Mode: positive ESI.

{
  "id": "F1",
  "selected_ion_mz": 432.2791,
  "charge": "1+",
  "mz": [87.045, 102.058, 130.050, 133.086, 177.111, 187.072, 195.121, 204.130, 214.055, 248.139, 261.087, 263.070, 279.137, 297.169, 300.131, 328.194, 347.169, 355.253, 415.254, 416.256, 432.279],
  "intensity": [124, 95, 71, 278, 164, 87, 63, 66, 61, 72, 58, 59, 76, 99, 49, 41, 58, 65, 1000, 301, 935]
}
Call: Ion formula C18H42NO10+; adduct and structure open. This ion alone may not settle the call. (p = 0.90). tR 2.6 min.
Peaks:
  m/z 87.045 C4H7O2+
  m/z 133.086 C6H13O3+
  m/z 177.111 C8H17O4+
  m/z 214.055 C5H12NO8+
  m/z 328.194 C13H30NO8+
  m/z 415.254 C18H39O10+
  m/z 432.279 C18H42NO10+ (precursor)

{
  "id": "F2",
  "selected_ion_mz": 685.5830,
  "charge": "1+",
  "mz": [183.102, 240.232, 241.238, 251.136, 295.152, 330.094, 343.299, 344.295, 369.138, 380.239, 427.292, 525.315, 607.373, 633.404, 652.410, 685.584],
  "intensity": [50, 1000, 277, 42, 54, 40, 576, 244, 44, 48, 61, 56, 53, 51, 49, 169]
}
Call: Ion formula C38H77N4O6+; adduct and structure open. (p = 0.97). tR 4.7 min.
Peaks:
  m/z 183.102 C10H15O3+
  m/z 240.232 C15H30NO+
  m/z 343.299 C24H39O+
  m/z 344.295 C23H38NO+
  m/z 685.584 C38H77N4O6+ (precursor)

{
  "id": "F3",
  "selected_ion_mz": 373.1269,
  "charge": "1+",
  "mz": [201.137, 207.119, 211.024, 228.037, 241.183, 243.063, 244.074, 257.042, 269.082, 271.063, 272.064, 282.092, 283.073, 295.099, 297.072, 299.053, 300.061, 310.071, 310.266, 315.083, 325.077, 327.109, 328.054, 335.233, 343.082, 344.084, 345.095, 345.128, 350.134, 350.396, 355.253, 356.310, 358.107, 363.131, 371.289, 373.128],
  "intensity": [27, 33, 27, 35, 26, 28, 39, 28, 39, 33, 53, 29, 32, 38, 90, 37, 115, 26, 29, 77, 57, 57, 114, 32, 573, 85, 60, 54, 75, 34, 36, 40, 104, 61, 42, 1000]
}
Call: Likely formula C20H20O7 ([M+H]+, ion C20H21O7+). (p = 0.90). tR 5.0 min.
Possible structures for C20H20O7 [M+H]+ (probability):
  Tangeritin, COc1ccc(-c2cc(=O)c3c(OC)c(OC)c(OC)c(OC)c3o2)cc1, p=0.34
  3,5,6,7,8-Pentamethoxyflavone, COc1c(OC)c(OC)c2c(=O)c(OC)c(-c3ccccc3)oc2c1OC, p=0.03
  5,6,7,8-tetramethoxy-3-(4-methoxyphenyl)chromen-4-one, COc1ccc(-c2coc3c(OC)c(OC)c(OC)c(OC)c3c2=O)cc1, p=0.03
  other, p=0.60
Peaks:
  m/z 211.024 C9H7O6+
  m/z 243.063 C14H11O4+
  m/z 257.042 C14H9O5+
  m/z 269.082 C16H13O4+
  m/z 283.073 C20H11O2+
  m/z 299.053 C16H11O6+
  m/z 343.082 C18H15O7+
  m/z 345.095 C18H17O7+
  m/z 373.128 C20H21O7+ (precursor)

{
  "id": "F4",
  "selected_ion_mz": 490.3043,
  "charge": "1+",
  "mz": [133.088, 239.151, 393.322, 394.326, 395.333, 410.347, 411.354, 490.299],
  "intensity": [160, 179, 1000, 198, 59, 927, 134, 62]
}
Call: Likely formula C21H44O9S ([M+NH4]+, ion C21H48NO9S+). Class: Organic sulfuric acids and derivatives. (p = 0.92). tR 5.7 min.
Possible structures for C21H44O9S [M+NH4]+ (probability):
  CCCCCCCCCCCOCCOCCOCCOCCOCCOS(=O)(=O)O (in silico), p=0.17
  other, p=0.83
Peaks:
  m/z 393.322 C21H45O6+
  m/z 490.299 C21H48NO9S+ (precursor)

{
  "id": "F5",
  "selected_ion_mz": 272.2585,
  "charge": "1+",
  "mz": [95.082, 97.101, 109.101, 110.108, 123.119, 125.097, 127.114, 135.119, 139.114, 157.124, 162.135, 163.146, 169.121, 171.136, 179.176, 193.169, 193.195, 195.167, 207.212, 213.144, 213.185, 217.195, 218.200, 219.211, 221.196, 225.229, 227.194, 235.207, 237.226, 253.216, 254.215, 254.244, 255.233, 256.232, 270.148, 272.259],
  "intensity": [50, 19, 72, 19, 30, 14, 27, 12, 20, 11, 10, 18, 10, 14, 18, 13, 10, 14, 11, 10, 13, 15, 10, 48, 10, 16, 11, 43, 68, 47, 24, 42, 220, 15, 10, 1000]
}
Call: Ion formula C16H34NO2+; adduct and structure open. (p = 1.00). tR 6.1 min.
Peaks:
  m/z 97.101 C7H13+
  m/z 109.101 C8H13+
  m/z 193.195 C14H25+
  m/z 207.212 C15H27+
  m/z 213.185 C13H25O2+
  m/z 219.211 C16H27+
  m/z 255.233 C16H31O2+
  m/z 272.259 C16H34NO2+ (precursor)

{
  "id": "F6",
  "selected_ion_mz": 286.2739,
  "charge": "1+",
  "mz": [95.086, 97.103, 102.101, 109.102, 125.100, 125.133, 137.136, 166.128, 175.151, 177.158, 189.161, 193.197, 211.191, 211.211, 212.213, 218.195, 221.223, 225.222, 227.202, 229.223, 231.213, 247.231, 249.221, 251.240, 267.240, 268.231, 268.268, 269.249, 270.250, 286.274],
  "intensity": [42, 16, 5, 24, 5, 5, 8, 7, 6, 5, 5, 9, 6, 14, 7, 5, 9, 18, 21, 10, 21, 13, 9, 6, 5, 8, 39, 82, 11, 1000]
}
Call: Ion formula C17H36NO2+; adduct and structure open. (p = 0.99). tR 6.4 min.
Peaks:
  m/z 95.086 C7H11+
  m/z 109.102 C8H13+
  m/z 125.133 C9H17+
  m/z 225.222 C15H29O+
  m/z 227.202 C14H27O2+
  m/z 269.249 C17H33O2+
  m/z 286.274 C17H36NO2+ (precursor)

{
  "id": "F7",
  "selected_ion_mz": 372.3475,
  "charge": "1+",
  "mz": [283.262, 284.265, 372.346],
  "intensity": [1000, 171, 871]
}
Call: Ion formula C22H46NO3+; adduct and structure open. (p = 0.98). tR 6.4 min.
Peaks:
  m/z 283.262 C18H35O2+
  m/z 372.346 C22H46NO3+ (precursor)

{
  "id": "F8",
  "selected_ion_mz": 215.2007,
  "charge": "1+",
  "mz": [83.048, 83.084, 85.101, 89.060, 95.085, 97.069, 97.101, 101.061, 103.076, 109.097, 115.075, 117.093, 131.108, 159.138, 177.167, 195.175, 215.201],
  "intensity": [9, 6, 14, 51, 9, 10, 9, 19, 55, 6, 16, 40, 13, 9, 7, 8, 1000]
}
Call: Likely formula C13H26O2 ([M+H]+, ion C13H27O2+). (p = 0.96). tR 6.7 min.
Peaks:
  m/z 83.048 C5H7O+
  m/z 83.084 C6H11+
  m/z 85.101 C6H13+
  m/z 95.085 C7H11+
  m/z 97.101 C7H13+
  m/z 101.061 C5H9O2+
  m/z 103.076 C5H11O2+
  m/z 115.075 C6H11O2+
  m/z 159.138 C9H19O2+
  m/z 215.201 C13H27O2+ (precursor)

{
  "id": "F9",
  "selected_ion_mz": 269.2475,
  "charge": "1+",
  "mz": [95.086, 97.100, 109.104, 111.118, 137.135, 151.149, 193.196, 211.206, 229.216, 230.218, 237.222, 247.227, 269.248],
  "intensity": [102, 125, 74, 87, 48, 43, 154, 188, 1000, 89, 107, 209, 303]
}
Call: Ion formula C17H33O2+; adduct and structure open. (p = 0.99). tR 6.9 min.
Peaks:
  m/z 95.086 C7H11+
  m/z 97.100 C7H13+
  m/z 151.149 C11H19+
  m/z 211.206 C14H27O+
  m/z 229.216 C14H29O2+
  m/z 237.222 C16H29O+
  m/z 269.248 C17H33O2+ (precursor)

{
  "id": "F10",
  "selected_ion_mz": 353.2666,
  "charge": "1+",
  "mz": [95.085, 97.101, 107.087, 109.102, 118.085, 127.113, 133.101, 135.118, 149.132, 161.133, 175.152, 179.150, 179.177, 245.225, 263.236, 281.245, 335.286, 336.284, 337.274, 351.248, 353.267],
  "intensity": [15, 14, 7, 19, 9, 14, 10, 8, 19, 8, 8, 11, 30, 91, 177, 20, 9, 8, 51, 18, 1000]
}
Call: Level 3: related to MG 18:2, with -H2 (-2.0157 Da). Formula C21H36O4, [M+H]+. Treat the relationship as a lead only. tR 7.0 min.
Peaks:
  m/z 95.085 C7H11+
  m/z 97.101 C7H13+
  m/z 109.102 C8H13+
  m/z 133.101 C10H13+
  m/z 149.132 C11H17+
  m/z 161.133 C12H17+
  m/z 245.225 C18H29+
  m/z 263.236 C18H31O+
  m/z 281.245 C18H33O2+
  m/z 353.267 C21H37O4+ (precursor)

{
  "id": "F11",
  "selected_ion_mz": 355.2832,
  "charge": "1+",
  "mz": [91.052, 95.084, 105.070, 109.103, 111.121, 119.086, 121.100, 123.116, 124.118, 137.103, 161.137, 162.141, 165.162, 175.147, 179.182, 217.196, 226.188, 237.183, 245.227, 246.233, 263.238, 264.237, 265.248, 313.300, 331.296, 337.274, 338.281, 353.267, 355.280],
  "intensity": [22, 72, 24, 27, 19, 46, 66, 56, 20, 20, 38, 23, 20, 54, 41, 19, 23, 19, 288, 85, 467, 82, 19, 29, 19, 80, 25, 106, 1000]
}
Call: Tentative: MG 18:2 (C21H38O4, [M+H]+). tR 7.1 min.
Peaks:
  m/z 105.070 C8H9+
  m/z 119.086 C9H11+
  m/z 121.100 C9H13+
  m/z 123.116 C9H15+
  m/z 175.147 C13H19+
  m/z 245.227 C18H29+
  m/z 263.238 C18H31O+
  m/z 337.274 C21H37O3+
  m/z 355.280 C21H39O4+ (precursor)

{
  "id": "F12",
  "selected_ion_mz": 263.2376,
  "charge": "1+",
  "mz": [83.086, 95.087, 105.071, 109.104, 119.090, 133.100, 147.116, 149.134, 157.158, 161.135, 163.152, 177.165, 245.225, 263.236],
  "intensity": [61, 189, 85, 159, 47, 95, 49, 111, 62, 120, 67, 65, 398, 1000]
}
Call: Ion formula C18H31O+; adduct and structure open. Class: Fatty Acyls. (p = 1.00). tR 7.5 min.
Peaks:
  m/z 83.086 C6H11+
  m/z 95.087 C7H11+
  m/z 105.071 C8H9+
  m/z 133.100 C10H13+
  m/z 147.116 C11H15+
  m/z 157.158 C10H21O+
  m/z 177.165 C13H21+
  m/z 245.225 C18H29+
  m/z 263.236 C18H31O+ (precursor)

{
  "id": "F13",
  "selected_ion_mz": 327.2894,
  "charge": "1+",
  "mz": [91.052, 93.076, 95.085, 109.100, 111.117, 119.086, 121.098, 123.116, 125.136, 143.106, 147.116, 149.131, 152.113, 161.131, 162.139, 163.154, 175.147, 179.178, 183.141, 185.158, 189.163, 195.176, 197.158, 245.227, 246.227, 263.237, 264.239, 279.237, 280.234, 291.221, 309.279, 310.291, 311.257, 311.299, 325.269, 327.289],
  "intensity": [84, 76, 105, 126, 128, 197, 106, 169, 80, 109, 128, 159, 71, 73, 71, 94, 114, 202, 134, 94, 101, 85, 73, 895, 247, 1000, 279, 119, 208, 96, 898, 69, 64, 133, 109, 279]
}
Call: Ion formula C20H39O3+; adduct and structure open. (p = 1.00). tR 7.6 min.
Peaks:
  m/z 95.085 C7H11+
  m/z 109.100 C8H13+
  m/z 111.117 C8H15+
  m/z 119.086 C9H11+
  m/z 123.116 C9H15+
  m/z 143.106 C8H15O2+
  m/z 147.116 C11H15+
  m/z 175.147 C13H19+
  m/z 179.178 C13H23+
  m/z 245.227 C18H29+
  m/z 263.237 C18H31O+
  m/z 309.279 C20H37O2+
  m/z 311.257 C19H35O3+
  m/z 327.289 C20H39O3+ (precursor)

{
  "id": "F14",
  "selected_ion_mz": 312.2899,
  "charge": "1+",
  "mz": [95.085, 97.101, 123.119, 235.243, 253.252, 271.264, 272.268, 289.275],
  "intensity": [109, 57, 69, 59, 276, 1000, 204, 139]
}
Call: Ion formula C19H38NO2+; adduct and structure open. (p = 0.97). tR 7.9 min.
Peaks:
  m/z 95.085 C7H11+
  m/z 97.101 C7H13+
  m/z 235.243 C17H31+
  m/z 253.252 C17H33O+
  m/z 271.264 C17H35O2+

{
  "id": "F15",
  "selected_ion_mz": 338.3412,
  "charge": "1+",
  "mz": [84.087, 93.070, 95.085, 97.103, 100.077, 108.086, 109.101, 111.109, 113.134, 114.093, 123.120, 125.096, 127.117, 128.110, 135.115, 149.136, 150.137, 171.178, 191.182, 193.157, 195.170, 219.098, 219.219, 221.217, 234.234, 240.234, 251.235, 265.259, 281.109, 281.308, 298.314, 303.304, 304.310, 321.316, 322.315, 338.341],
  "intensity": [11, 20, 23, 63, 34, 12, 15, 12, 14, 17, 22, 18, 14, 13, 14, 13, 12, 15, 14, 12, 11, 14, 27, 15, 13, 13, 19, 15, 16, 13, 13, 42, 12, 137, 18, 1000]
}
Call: Ion formula C22H44NO+; adduct and structure open. (p = 0.99). tR 8.4 min.
Peaks:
  m/z 93.070 C7H9+
  m/z 95.085 C7H11+
  m/z 109.101 C8H13+
  m/z 125.096 C8H13O+
  m/z 251.235 C17H31O+
  m/z 303.304 C22H39+
  m/z 321.316 C22H41O+
  m/z 338.341 C22H44NO+ (precursor)

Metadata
Source: Homo sapiens
Acquired on: maXis
Study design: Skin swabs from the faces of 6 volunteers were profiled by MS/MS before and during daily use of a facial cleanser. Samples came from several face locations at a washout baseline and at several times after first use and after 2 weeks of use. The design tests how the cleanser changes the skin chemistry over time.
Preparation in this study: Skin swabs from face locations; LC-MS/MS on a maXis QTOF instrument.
This injection: treatment: Colgate facial cleanser; material: facial skin swab; time: day 14, 88 hours after use
Project: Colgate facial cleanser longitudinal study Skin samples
